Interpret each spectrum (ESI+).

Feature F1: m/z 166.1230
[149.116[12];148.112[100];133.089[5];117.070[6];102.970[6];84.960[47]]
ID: The ion is C10H16NO+. Likely class: Benzene and substituted derivatives. Confidence 1.00. Retention 57 s.
Peaks: m/z 117.070 C9H9+ loss of CH7NO; m/z 148.112 C10H14N+ loss of H2O

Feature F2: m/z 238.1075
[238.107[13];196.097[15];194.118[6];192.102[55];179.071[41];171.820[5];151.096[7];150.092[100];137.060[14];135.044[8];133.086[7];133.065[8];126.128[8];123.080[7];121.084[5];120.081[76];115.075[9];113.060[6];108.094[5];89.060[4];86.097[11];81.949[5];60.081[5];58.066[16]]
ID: Level 3: C12H15NO4 | [M+H]+ | N-Acetyl-O-methyltyrosine or isomer | COc1ccc(CC(NC(C)=O)C(=O)O)cc1. Retention 168 s.
Peaks: m/z 133.065 C9H9O+ loss of C3H7NO3; m/z 137.060 C8H9O2+ loss of C4H7NO2; m/z 150.092 C9H12NO+ loss of C3H4O3; m/z 179.071 C10H11O3+ loss of C2H5NO; m/z 192.102 C11H14NO2+ loss of CH2O2; m/z 196.097 C10H14NO3+ loss of C2H2O; m/z 238.107 precursor

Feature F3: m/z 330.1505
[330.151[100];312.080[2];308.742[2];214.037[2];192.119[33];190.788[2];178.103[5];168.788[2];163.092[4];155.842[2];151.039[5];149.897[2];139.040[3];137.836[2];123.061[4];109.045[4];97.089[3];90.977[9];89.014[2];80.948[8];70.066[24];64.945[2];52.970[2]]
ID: Tentative: Paroxetine (C19H20FNO3, [M+H]+), Fc1ccc(C2CCNCC2COc2ccc3c(c2)OCO3)cc1, or a close isomer. Retention 222 s.
Peaks: m/z 70.066 C4H8N+; m/z 109.045 C7H6F+; m/z 123.061 C8H8F+; m/z 139.040 C7H7O3+ loss of C12H14FN; m/z 151.039 C8H7O3+ loss of C11H14FN; m/z 163.092 C11H12F+ loss of C8H9NO3; m/z 178.103 C11H13FN+ loss of C8H8O3; m/z 192.119 C12H15FN+ loss of C7H6O3; m/z 330.151 precursor

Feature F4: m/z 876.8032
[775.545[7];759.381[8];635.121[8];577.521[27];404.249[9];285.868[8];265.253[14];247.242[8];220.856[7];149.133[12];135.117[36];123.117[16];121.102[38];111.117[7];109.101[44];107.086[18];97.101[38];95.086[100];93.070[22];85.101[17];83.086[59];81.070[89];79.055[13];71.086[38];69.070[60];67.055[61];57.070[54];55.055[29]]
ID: Tentative composition C55H106NO6+. Retention 473 s.
Peaks: m/z 55.055 C4H7+; m/z 57.070 C4H9+; m/z 67.055 C5H7+; m/z 69.070 C5H9+; m/z 71.086 C5H11+; m/z 79.055 C6H7+; m/z 81.070 C6H9+; m/z 83.086 C6H11+; m/z 85.101 C6H13+; m/z 93.070 C7H9+; m/z 95.086 C7H11+; m/z 97.101 C7H13+; m/z 107.086 C8H11+; m/z 109.101 C8H13+; m/z 111.117 C8H15+; m/z 121.102 C9H13+; m/z 123.117 C9H15+; m/z 135.117 C10H15+; m/z 149.133 C11H17+; m/z 247.242 C18H31+; m/z 265.253 C18H33O+; m/z 577.521 C37H69O4+

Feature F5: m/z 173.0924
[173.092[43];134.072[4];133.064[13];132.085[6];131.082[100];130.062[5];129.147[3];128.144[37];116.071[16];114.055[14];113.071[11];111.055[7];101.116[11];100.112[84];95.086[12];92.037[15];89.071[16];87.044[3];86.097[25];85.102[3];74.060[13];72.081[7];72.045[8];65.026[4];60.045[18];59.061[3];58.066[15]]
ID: The ion is C7H13N2O3+. Confidence 0.98. Retention 495 s.
Peaks: m/z 58.066 C3H8N+ loss of C4H5NO3; m/z 60.045 C2H6NO+ loss of C5H7NO2; m/z 72.045 C3H6NO+ loss of C4H7NO2; m/z 72.081 C4H10N+ loss of C3H3NO3; m/z 74.060 C3H8NO+ loss of C4H5NO2; m/z 86.097 C5H12N+ loss of C2HNO3; m/z 89.071 C3H9N2O+ loss of C4H4O2; m/z 92.037 C5H4N2+•; m/z 111.055 C5H7N2O+ loss of C2H6O2; m/z 113.071 C5H9N2O+ loss of C2H4O2; m/z 114.055 C5H8NO2+ loss of C2H5NO; m/z 116.071 C5H10NO2+ loss of C2H3NO; m/z 131.082 C5H11N2O2+ loss of C2H2O; m/z 173.092 precursor

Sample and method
Organism: Homo sapiens
Instrument: Q Exactive
Study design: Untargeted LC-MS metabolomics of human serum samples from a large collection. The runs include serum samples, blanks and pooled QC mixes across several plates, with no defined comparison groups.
Material: serum
Data set: U19 T1000 Serum Untargeted Metabolomics
